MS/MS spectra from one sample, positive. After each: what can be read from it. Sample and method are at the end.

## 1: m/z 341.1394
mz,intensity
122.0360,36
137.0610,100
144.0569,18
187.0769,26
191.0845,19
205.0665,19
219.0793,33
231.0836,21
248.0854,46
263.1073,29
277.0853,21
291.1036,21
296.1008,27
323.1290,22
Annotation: Composition C20H21O5+; not identified further. tR 2.0 min.

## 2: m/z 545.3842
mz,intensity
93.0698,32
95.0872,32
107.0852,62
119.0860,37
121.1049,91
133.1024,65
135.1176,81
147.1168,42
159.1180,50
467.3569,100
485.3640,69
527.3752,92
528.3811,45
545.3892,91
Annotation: Composition C33H53O6+; not identified further. tR 3.2 min.

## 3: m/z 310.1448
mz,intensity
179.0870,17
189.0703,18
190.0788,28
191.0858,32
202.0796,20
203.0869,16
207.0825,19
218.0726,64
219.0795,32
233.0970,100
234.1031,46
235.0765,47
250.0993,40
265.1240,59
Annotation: Composition C19H20NO3+; not identified further. tR 3.3 min.

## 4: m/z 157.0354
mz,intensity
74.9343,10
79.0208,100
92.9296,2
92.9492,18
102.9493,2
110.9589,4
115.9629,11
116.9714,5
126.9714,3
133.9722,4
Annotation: Composition C4H13O2S2+; not identified further. tR 6.2 min.

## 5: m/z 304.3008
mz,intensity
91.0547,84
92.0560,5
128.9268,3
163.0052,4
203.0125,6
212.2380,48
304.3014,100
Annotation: [M]+ of C21H38N: Benzododecinium, CCCCCCCCCCCC[N+](C)(C)Cc1ccccc1, or an isomer much like it. Class: Benzene and substituted derivatives. tR 7.7 min.
Possible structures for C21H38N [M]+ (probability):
  Benzododecinium, CCCCCCCCCCCC[N+](C)(C)Cc1ccccc1 (48%)
  something else (52%)

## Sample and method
MS platform: Maxis II HD Bruker q-TOF
Run type: standard
Project: NIH NPAC ACONN Natural Products 2179 Standards analyzed by untargeted LC-MS/MS in positive ion mode part 2
